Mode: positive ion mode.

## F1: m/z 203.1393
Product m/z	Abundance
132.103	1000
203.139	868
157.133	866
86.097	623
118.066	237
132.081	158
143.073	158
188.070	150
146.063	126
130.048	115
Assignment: Likely formula C9H18N2O3 ([M+H]+, ion C9H19N2O3+). Class: Carboxylic acids and derivatives. Elutes at 0.6 min.
Fragment ions: 86.097 C5H12N+ (C4H7NO3 lost); 118.066 C8H8N+ (CH11NO3 lost); 132.081 C9H10N+ (H9NO3 lost); 132.103 C6H14NO2+ (C3H5NO lost); 157.133 C8H17N2O+ (CH2O2 lost); 203.139 C9H19N2O3+ precursor
Chance of each structure for C9H18N2O3 [M+H]+: Ala-Ile, CCC(C)C(NC(=O)C(C)N)C(=O)O (32%); Ala-Leu, CC(C)CC(NC(=O)C(C)N)C(=O)O (17%); 2-(ethylcarbamoylamino)-3-methylpentanoic acid, CCNC(=O)NC(C(=O)O)C(C)CC (3%); none of these (48%)

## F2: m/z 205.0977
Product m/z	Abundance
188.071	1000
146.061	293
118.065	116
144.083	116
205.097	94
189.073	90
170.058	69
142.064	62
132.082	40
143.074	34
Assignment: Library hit: Tryptophan; C11H12N2O2; [M+H]+; c1[nH]c2ccccc2c1CC(N)C(=O)O. Alternative with the same formula: O=C(O)CNCc1c[nH]c2ccccc12. Belongs to Organoheterocyclic compounds / Indoles and derivatives. Elutes at 0.9 min.
Fragment ions: 118.065 C8H8N+ (C3H5NO2 lost); 142.064 C10H8N+ (CH5NO2 lost); 146.061 C9H8NO+ (C2H5NO lost); 188.071 C11H10NO2+ (NH3 lost); 205.097 C11H13N2O2+ precursor

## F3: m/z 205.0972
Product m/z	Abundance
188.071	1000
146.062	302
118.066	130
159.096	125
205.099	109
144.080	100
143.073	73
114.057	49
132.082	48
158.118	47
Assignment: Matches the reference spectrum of Tryptophan. Formula C11H12N2O2, ion [M+H]+, structure NC(Cc1c[nH]c2ccccc12)C(=O)O. Ambiguous: O=C(O)CNCc1c[nH]c2ccccc12 fits too. Class: Organoheterocyclic compounds > Indoles and derivatives. Elutes at 0.9 min.
Fragment ions: 118.066 C8H8N+ (C3H5NO2 lost); 132.082 C9H10N+ (C2H3NO2 lost); 144.080 C10H10N+ (CH3NO2 lost); 188.071 C11H10NO2+ (NH3 lost); 205.099 C11H13N2O2+ precursor

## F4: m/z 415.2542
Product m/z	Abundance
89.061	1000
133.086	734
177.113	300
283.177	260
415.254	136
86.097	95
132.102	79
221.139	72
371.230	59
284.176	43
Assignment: Ion formula C18H39O10+; adduct and structure open. Class: Organooxygen compounds. Elutes at 0.9 min.
Fragment ions: 89.061 C4H9O2+; 133.086 C6H13O3+; 177.113 C8H17O4+; 221.139 C10H21O5+ (C8H18O5 lost); 371.230 C16H35O9+ (C2H4O lost); 415.254 C18H39O10+ precursor

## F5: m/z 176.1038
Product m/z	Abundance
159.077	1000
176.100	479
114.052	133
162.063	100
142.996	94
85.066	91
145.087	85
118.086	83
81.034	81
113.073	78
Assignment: Likely formula C6H13N3O3 ([M+H]+, ion C6H14N3O3+). Class: Carboxylic acids and derivatives. Elutes at 0.9 min.
Fragment ions: 81.034 C5H5O+ (CH9N3O2 lost); 118.086 C5H12NO2+ (CH2N2O lost); 159.077 C6H11N2O3+ (NH3 lost)
Chance of each structure for C6H13N3O3 [M+H]+: Citrulline, NC(=O)NCCCC(N)C(=O)O (33%); 2,5-diamino-2-carbamoylpentanoic acid, NCCCC(N)(C(N)=O)C(=O)O (7%); none of these (60%)

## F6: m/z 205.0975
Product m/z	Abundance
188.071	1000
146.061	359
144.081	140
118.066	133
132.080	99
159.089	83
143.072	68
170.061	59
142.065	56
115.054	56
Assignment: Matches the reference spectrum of Tryptophan. Formula C11H12N2O2, ion [M+H]+, structure NC(Cc1c[nH]c2ccccc12)C(=O)O. Ambiguous: O=C(O)CNCc1c[nH]c2ccccc12 fits too. Compound class: Organoheterocyclic compounds / Indoles and derivatives. Elutes at 1.0 min.
Fragment ions: 115.054 C9H7+ (C2H6N2O2 lost); 118.066 C8H8N+ (C3H5NO2 lost); 132.080 C9H10N+ (C2H3NO2 lost); 142.065 C10H8N+ (CH5NO2 lost); 144.081 C10H10N+ (CH3NO2 lost); 146.061 C9H8NO+ (C2H5NO lost); 170.061 C11H8NO+ (H2O + NH3 lost); 188.071 C11H10NO2+ (NH3 lost)

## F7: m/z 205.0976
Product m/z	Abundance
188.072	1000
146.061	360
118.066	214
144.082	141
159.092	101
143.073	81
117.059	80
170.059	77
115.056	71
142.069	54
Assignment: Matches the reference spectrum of Tryptophan. Formula C11H12N2O2, ion [M+H]+, structure NC(Cc1c[nH]c2ccccc12)C(=O)O. (Indoles and derivatives). Elutes at 1.0 min.
Fragment ions: 146.061 C9H8NO+ (C2H5NO lost); 159.092 C10H11N2+ tryptophan immonium; 188.072 C11H10NO2+ (NH3 lost)

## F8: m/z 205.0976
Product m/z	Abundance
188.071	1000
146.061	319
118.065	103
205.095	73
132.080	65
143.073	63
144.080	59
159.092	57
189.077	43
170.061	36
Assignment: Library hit: Tryptophan; C11H12N2O2; [M+H]+; NC(Cc1c[nH]c2ccccc12)C(=O)O. Ambiguous: O=C(O)CNCc1c[nH]c2ccccc12 fits too. Class: Organoheterocyclic compounds > Indoles and derivatives. Elutes at 1.0 min.
Fragment ions: 118.065 C8H8N+ (C3H5NO2 lost); 132.080 C9H10N+ (C2H3NO2 lost); 144.080 C10H10N+ (CH3NO2 lost); 146.061 C9H8NO+ (C2H5NO lost); 159.092 C10H11N2+ (CH2O2 lost); 170.061 C11H8NO+ (H2O + NH3 lost); 188.071 C11H10NO2+ (NH3 lost); 205.095 C11H13N2O2+ precursor

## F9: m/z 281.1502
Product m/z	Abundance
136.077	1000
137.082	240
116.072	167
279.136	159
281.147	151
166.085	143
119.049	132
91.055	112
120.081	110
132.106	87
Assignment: Likely formula C14H20N2O4 ([M+H]+, ion C14H21N2O4+). Class: Carboxylic acids and derivatives. Elutes at 1.0 min.
Fragment ions: 91.055 C7H7+ (C7H14N2O4 lost); 119.049 C8H7O+ (C6H14N2O3 lost); 120.081 C8H10N+ (C6H11NO4 lost); 136.077 C8H10NO+ (C6H11NO3 lost); 281.147 C14H21N2O4+ precursor
Chance of each structure for C14H20N2O4 [M+H]+: CC(N)C(C)C(=O)NC(Cc1ccc(O)cc1)C(=O)O (4%); CCCC(NC(=O)C(N)Cc1ccc(O)cc1)C(=O)O (in silico) (4%); Tyrosyl-Valine, CC(C)C(NC(=O)C(N)Cc1ccc(O)cc1)C(=O)O (4%); none of these (88%)

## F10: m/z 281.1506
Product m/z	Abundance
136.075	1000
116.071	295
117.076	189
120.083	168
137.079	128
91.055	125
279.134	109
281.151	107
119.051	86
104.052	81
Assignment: Likely formula C14H20N2O4 ([M+H]+, ion C14H21N2O4+). Class: Carboxylic acids and derivatives. Elutes at 1.0 min.
Fragment ions: 91.055 C7H7+ (C7H14N2O4 lost); 116.071 C5H10NO2+ (C9H11NO2 lost); 136.075 C8H10NO+ (C6H11NO3 lost); 281.151 C14H21N2O4+ precursor
Chance of each structure for C14H20N2O4 [M+H]+: Tyrosyl-Valine, CC(C)C(NC(=O)C(N)Cc1ccc(O)cc1)C(=O)O (9%); CCCC(NC(=O)C(N)Cc1ccc(O)cc1)C(=O)O (in silico) (5%); none of these (86%)

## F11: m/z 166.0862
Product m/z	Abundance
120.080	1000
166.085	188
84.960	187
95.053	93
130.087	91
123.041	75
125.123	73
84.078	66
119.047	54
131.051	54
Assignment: Likely formula C9H11NO2 ([M+H]+, ion C9H12NO2+). Elutes at 1.1 min.
Fragment ions: 120.080 C8H10N+ (CH2O2 lost); 166.085 C9H12NO2+ precursor
Chance of each structure: Cinnamic acid, O=C(O)C=Cc1ccccc1 as [M+NH4]+ (13%); Phenylalanine, NC(Cc1ccccc1)C(=O)O as [M+H]+ (8%); none of these (79%)

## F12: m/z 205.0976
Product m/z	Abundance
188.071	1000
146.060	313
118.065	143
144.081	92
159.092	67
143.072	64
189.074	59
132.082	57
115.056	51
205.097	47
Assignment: Tryptophan, C11H12N2O2, [M+H]+, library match (level 2). SMILES NC(Cc1c[nH]c2ccccc12)C(=O)O The isomer O=C(O)CNCc1c[nH]c2ccccc12 fits about as well. Class: Organoheterocyclic compounds > Indoles and derivatives. Elutes at 1.2 min.
Fragment ions: 118.065 C8H8N+ (C3H5NO2 lost); 144.081 C10H10N+ (CH3NO2 lost); 146.060 C9H8NO+ (C2H5NO lost); 159.092 C10H11N2+ (CH2O2 lost); 188.071 C11H10NO2+ (NH3 lost); 205.097 C11H13N2O2+ precursor

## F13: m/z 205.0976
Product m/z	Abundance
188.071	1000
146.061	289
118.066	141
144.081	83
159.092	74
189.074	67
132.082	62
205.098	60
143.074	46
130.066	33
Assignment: Level 2: Tryptophan | C11H12N2O2 | [M+H]+ | O=C(O)C(N)Cc1c[nH]c2ccccc12 Alternative with the same formula: O=C(O)CNCc1c[nH]c2ccccc12. Compound class: Indoles and derivatives. Elutes at 1.2 min.
Fragment ions: 118.066 C8H8N+ (C3H5NO2 lost); 130.066 C9H8N+ (C2H5NO2 lost); 132.082 C9H10N+ (C2H3NO2 lost); 144.081 C10H10N+ (CH3NO2 lost); 146.061 C9H8NO+ (C2H5NO lost); 159.092 C10H11N2+ (CH2O2 lost); 188.071 C11H10NO2+ (NH3 lost); 205.098 C11H13N2O2+ precursor

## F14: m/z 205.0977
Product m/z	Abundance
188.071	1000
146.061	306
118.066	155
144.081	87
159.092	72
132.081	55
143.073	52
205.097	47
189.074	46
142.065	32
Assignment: Neutral formula C11H12N2O2 ([M+H]+); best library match Tryptophan, SMILES NC(Cc1c[nH]c2ccccc12)C(=O)O. Could also be O=C(O)CNCc1c[nH]c2ccccc12. Class: Organoheterocyclic compounds / Indoles and derivatives. Elutes at 1.2 min.
Fragment ions: 118.066 C8H8N+ (C3H5NO2 lost); 132.081 C9H10N+ (C2H3NO2 lost); 142.065 C10H8N+ (CH5NO2 lost); 144.081 C10H10N+ (CH3NO2 lost); 146.061 C9H8NO+ (C2H5NO lost); 159.092 C10H11N2+ (CH2O2 lost); 188.071 C11H10NO2+ (NH3 lost); 205.097 C11H13N2O2+ precursor

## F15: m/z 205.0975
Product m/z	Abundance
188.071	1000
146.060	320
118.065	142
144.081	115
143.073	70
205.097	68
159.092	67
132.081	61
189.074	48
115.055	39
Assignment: Putatively Tryptophan (C11H12N2O2, [M+H]+): [nH]1cc(CC(N)C(=O)O)c2ccccc12 Alternative with the same formula: O=C(O)CNCc1c[nH]c2ccccc12. Compound class: Organoheterocyclic compounds > Indoles and derivatives. Elutes at 1.2 min.
Fragment ions: 115.055 C9H7+ (C2H6N2O2 lost); 118.065 C8H8N+ (C3H5NO2 lost); 132.081 C9H10N+ (C2H3NO2 lost); 144.081 C10H10N+ (CH3NO2 lost); 146.060 C9H8NO+ (C2H5NO lost); 159.092 C10H11N2+ (CH2O2 lost); 188.071 C11H10NO2+ (NH3 lost); 205.097 C11H13N2O2+ precursor

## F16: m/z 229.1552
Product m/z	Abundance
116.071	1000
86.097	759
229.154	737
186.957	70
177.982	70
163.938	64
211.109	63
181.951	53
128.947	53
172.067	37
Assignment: Likely formula C11H20N2O3 ([M+H]+, ion C11H21N2O3+). Class: Carboxylic acids and derivatives. Elutes at 1.2 min.
Fragment ions: 86.097 C5H12N+ (C6H9NO3 lost); 116.071 C5H10NO2+ (C6H11NO lost); 229.154 C11H21N2O3+ precursor
Chance of each structure for C11H20N2O3 [M+H]+: H-Ile-Pro-OH, CCC(C)C(N)C(=O)N1CCCC1C(=O)O (17%); Leucylproline, CC(C)CC(N)C(=O)N1CCCC1C(=O)O (8%); none of these (75%)

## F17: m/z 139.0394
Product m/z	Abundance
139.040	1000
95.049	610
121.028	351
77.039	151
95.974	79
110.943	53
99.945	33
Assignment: Ion formula C7H7O3+; adduct and structure open. Elutes at 1.4 min.
Fragment ions: 77.039 C6H5+ (CH2O3 lost); 95.049 C6H7O+ (CO2 lost); 121.028 C7H5O2+ (H2O lost); 139.040 C7H7O3+ precursor

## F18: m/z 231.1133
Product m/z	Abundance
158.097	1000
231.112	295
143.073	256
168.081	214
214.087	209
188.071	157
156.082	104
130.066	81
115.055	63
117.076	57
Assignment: Level 3: C13H14N2O2 | [M+H]+ | Tetrahydroharman-3-carboxylic acid or isomer | OC(=O)C1Cc2c([nH]c3ccccc23)C(C)N1. (Alkaloids and derivatives / Harmala alkaloids). Elutes at 2.2 min.
Fragment ions: 115.055 C9H7+ (C4H8N2O2 lost); 130.066 C9H8N+ (C4H7NO2 lost); 143.073 C10H9N+•; 158.097 C11H12N+ (C2H3NO2 lost); 168.081 C12H10N+ (CH5NO2 lost); 188.071 C11H10NO2+ (C2H5N lost); 214.087 C13H12NO2+ (NH3 lost); 231.112 C13H15N2O2+ precursor

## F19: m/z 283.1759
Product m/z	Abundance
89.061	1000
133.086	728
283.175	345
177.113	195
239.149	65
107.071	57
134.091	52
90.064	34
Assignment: [M+H]+ of Hexaethylene glycol (C12H26O7); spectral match. OCCOCCOCCOCCOCCOCCO. Compound class: Organic oxygen compounds / Organooxygen compounds. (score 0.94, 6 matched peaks). Elutes at 2.2 min.
Fragment ions: 89.061 C4H9O2+ (*CCOCCO); 133.086 C6H13O3+ (*CCOCCOCCO); 177.113 C8H17O4+ (*CCOCCOCCOCCO); 239.149 C10H23O6+ (C2H4O lost); 283.175 C12H27O7+ precursor

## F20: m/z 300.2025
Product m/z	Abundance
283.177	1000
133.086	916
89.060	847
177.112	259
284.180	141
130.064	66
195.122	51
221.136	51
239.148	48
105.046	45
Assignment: C12H26O7, seen as [M+NH4]+; assigned to Hexaethylene glycol, OCCOCCOCCOCCOCCOCCO. Class: Organooxygen compounds. Elutes at 2.2 min.
Fragment ions: 89.060 C4H9O2+ (*CCOCCO); 133.086 C6H13O3+ (*CCOCCOCCO); 195.122 C8H19O5+ (*OCCOCCOCCOCCO); 239.148 C10H23O6+ (*OCCOCCOCCOCCOCCO); 283.177 C12H27O7+ (NH3 lost)
Chance of each structure for C12H26O7 [M+NH4]+: Hexaethylene glycol, OCCOCCOCCOCCOCCOCCO (91%); none of these (9%)

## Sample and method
Source: Homo sapiens
Instrument: maXis
Preparation in this study: Fecal samples extracted with ethanol; C18 reversed-phase UPLC on a Bruker maXis Impact, positive-mode LC-MS/MS.
Study design: Fecal samples from American Gut Project participants, a subset chosen for high or low plant consumption.
Material: feces
Method: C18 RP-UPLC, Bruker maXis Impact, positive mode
Extract: ethanol
Study: AGP high/low plant consumption subset
